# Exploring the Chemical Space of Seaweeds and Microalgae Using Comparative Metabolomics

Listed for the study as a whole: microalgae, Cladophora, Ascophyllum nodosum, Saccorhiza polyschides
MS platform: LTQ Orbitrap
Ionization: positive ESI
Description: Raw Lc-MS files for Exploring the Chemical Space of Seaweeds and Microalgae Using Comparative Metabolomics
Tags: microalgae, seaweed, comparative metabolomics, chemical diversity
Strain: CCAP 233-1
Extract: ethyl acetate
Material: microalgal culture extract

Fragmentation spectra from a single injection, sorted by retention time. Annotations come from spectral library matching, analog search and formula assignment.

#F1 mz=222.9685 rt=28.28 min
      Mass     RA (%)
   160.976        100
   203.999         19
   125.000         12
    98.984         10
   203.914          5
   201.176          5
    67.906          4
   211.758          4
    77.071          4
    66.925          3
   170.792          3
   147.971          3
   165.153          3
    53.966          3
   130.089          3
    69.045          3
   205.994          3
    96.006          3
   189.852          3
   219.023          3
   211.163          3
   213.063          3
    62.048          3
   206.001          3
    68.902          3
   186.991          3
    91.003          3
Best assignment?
Composition C4H10Cl2O4P+; not identified further. Possibly formed in the source. Estimated probability 0.95.

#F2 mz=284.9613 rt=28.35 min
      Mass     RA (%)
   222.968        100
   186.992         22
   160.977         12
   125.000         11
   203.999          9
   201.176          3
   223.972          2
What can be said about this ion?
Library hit: Tris(2-chloroethyl) phosphate; C6H12Cl3O4P; [M+H]+; O=P(OCCCl)(OCCCl)OCCCl. Compound class: Organic acids and derivatives > Organic phosphoric acids and derivatives.

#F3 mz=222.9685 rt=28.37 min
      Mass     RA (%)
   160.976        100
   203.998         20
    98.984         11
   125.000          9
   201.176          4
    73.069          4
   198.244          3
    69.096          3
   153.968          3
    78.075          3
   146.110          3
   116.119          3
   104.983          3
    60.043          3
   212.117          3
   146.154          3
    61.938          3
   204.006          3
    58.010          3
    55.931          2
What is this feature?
Composition C4H10Cl2O4P+; not identified further. Possibly formed in the source. Estimated probability 0.95.

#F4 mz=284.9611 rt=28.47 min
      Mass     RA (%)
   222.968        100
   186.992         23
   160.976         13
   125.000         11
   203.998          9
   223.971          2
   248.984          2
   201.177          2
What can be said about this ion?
[M+H]+, C6H12Cl3O4P, C(CCl)OP(=O)(OCCCl)OCCCl, Tris(2-chloroethyl) phosphate [level 2]. (Organic acids and derivatives / Organic phosphoric acids and derivatives).
Peak formulas, by exact mass: 248.984 C6H12Cl2O4P+ (HCl lost)

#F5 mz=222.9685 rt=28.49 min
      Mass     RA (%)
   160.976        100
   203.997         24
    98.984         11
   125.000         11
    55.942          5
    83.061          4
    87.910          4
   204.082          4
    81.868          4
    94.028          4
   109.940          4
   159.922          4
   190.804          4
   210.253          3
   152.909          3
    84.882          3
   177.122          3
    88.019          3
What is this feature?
Composition C4H10Cl2O4P+; not identified further. Possibly formed in the source. Estimated probability 0.95.

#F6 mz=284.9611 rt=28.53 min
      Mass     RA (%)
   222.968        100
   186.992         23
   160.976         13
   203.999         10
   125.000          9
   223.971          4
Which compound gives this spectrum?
[M+H]+, C6H12Cl3O4P, O=P(OCCCl)(OCCCl)OCCCl, Tris(2-chloroethyl) phosphate [level 2]. (Organic acids and derivatives > Organic phosphoric acids and derivatives)

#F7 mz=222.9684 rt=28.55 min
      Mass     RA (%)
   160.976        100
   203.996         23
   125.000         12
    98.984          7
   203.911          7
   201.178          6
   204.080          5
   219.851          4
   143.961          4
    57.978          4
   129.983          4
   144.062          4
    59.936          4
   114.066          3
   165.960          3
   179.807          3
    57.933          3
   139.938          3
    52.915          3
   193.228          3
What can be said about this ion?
Composition C4H10Cl2O4P+; not identified further. Possibly formed in the source. Estimated probability 0.95.

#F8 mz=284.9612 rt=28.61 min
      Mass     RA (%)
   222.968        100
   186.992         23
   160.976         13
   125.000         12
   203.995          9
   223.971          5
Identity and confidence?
Neutral formula C6H12Cl3O4P ([M+H]+); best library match Tris(2-chloroethyl) phosphate, SMILES O=P(OCCCl)(OCCCl)OCCCl. (Organic phosphoric acids and derivatives)

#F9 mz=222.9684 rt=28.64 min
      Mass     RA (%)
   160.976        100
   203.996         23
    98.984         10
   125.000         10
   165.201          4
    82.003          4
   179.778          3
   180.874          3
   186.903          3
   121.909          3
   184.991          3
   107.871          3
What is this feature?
Composition C4H10Cl2O4P+; not identified further. Possibly formed in the source. Estimated probability 0.95.

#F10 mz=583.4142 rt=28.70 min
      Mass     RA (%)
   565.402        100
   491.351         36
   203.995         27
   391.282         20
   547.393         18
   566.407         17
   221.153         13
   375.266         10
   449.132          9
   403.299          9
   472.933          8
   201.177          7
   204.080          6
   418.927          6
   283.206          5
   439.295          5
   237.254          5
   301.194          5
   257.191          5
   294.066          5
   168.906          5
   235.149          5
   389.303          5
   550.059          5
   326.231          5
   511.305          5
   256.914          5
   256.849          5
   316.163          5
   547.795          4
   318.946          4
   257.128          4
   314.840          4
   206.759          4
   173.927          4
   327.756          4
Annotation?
No annotation.

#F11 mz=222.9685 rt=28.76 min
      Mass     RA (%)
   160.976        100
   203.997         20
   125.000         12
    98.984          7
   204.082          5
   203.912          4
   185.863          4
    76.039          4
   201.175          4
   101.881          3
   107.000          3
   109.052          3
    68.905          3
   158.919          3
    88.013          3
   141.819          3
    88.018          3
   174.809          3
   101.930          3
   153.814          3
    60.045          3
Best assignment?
Composition C4H10Cl2O4P+; not identified further. Possibly formed in the source. Estimated probability 0.95.

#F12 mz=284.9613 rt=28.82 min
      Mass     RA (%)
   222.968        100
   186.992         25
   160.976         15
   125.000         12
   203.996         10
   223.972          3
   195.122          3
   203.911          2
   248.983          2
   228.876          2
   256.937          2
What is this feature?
[M+H]+, C6H12Cl3O4P, O=P(OCCCl)(OCCCl)OCCCl, Tris(2-chloroethyl) phosphate [level 2]. Compound class: Organic phosphoric acids and derivatives.

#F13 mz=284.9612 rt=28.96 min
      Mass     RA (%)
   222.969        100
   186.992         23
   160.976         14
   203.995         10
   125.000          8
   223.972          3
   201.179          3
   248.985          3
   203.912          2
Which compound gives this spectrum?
[M+H]+ of Tris(2-chloroethyl) phosphate (C6H12Cl3O4P); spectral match. O=P(OCCCl)(OCCCl)OCCCl. Class: Organic phosphoric acids and derivatives.
Peak formulas, by exact mass: 248.985 C6H12Cl2O4P+ (HCl lost)

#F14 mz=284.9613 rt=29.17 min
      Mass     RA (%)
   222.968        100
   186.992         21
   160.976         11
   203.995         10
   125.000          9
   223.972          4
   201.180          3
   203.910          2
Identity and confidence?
Putatively Tris(2-chloroethyl) phosphate (C6H12Cl3O4P, [M+H]+): O=P(OCCCl)(OCCCl)OCCCl. Belongs to Organic phosphoric acids and derivatives.

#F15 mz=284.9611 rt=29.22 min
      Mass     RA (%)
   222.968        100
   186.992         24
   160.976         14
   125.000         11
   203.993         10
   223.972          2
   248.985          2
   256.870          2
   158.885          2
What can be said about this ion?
Tris(2-chloroethyl) phosphate, C6H12Cl3O4P, [M+H]+, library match (level 2). SMILES O=P(OCCCl)(OCCCl)OCCCl. (Organic phosphoric acids and derivatives)

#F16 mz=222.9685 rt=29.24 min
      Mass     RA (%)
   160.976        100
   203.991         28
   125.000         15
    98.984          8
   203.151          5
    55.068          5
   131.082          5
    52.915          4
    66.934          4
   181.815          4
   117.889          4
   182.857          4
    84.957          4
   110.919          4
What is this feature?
Composition C4H10Cl2O4P+; not identified further. Possibly formed in the source. Estimated probability 0.95.

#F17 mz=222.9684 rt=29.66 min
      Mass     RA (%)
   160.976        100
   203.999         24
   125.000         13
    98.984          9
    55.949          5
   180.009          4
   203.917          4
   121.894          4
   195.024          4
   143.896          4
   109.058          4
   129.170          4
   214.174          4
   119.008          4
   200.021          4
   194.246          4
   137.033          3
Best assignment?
Composition C4H10Cl2O4P+; not identified further. Possibly formed in the source. Estimated probability 0.95.

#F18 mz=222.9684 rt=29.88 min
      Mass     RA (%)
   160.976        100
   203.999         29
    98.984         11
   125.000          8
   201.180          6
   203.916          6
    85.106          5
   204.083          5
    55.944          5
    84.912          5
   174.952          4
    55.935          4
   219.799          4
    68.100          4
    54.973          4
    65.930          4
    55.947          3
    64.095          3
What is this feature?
Composition C4H10Cl2O4P+; not identified further. Possibly formed in the source. Estimated probability 0.92.
